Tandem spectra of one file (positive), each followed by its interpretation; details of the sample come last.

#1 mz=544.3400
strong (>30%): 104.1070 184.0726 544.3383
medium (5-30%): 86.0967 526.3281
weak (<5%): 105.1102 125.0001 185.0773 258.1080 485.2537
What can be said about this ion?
lysophosphatidylcholine; LPC 20:4; C28H50NO7P; [M+H]+. Retention 27.9 min.
Assigned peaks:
86.0967 = C5H12N+
104.1070 = C5H14NO+
184.0726 = C5H15NO4P+
526.3281 = C28H49NO6P+ (loss of H2O)
544.3383 = C28H51NO7P+ precursor

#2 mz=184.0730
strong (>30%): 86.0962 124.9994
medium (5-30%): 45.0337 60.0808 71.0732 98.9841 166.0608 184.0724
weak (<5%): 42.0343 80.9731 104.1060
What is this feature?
The ion is C5H15NO4P+. Confidence 1.00. Retention 27.7 min.
Assigned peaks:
45.0337 = C2H5O+ (loss of C3H10NO3P)
60.0808 = C3H10N+ (loss of C2H5O4P)
86.0962 = C5H12N+ (loss of H3PO4)
98.9841 = H4O4P+ (loss of C5H11N)
104.1060 = C5H14NO+ (loss of HPO3)
124.9994 = C2H6O4P+ (loss of C3H9N)
184.0724 = C5H15NO4P+ precursor

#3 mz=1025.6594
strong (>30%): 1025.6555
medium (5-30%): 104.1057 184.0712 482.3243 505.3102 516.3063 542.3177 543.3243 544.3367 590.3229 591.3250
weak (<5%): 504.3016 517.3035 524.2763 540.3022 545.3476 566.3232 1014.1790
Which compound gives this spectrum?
Not annotated. Retention 27.4 min.

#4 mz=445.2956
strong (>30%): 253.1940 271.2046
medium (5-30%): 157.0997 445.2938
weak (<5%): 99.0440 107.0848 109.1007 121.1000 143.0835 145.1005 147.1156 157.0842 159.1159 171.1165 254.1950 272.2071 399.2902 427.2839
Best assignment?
The ion is C27H41O5+. Confidence 1.00. Retention 27.5 min.
Assigned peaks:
159.1159 = C12H15+
253.1940 = C19H25+ (loss of C8H16O5)
271.2046 = C19H27O+ (loss of C8H14O4)
445.2938 = C27H41O5+ precursor

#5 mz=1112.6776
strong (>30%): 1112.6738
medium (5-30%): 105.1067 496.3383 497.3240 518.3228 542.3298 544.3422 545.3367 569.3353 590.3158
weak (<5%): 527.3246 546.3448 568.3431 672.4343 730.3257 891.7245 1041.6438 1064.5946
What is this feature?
Not annotated. Retention 27.7 min.

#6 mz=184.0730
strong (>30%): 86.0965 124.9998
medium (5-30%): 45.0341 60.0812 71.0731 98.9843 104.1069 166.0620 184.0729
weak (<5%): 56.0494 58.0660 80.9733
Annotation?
The ion is C5H15NO4P+. Confidence 1.00. Retention 27.8 min.
Assigned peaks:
45.0341 = C2H5O+ (loss of C3H10NO3P)
60.0812 = C3H10N+ (loss of C2H5O4P)
86.0965 = C5H12N+ (loss of H3PO4)
98.9843 = H4O4P+ (loss of C5H11N)
104.1069 = C5H14NO+ (loss of HPO3)
124.9998 = C2H6O4P+ (loss of C3H9N)
166.0620 = C5H13NO3P+ (loss of H2O)
184.0729 = C5H15NO4P+ precursor

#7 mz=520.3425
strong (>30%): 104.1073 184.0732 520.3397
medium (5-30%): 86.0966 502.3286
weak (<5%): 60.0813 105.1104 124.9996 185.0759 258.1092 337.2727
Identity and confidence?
[M+H]+ of LPC 18:2, C26H50NO7P (rule-based lipid annotation). Retention 27.8 min.
Assigned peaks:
86.0966 = C5H12N+
104.1073 = C5H14NO+
184.0732 = C5H15NO4P+
502.3286 = C26H49NO6P+ (loss of H2O)
520.3397 = C26H51NO7P+ precursor

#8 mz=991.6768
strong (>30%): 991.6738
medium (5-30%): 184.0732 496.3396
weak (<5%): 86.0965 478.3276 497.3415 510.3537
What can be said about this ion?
The ion is C48H101N2O14P2+. Confidence 0.98. Retention 27.8 min.
Assigned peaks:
184.0732 = C5H15NO4P+
991.6738 = C48H101N2O14P2+ precursor

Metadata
Sample origin: Homo sapiens
Instrument: 6545 Q-TOF LC/MS
Project: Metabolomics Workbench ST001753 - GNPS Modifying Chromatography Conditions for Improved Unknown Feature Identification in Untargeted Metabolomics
Keywords: GNPS
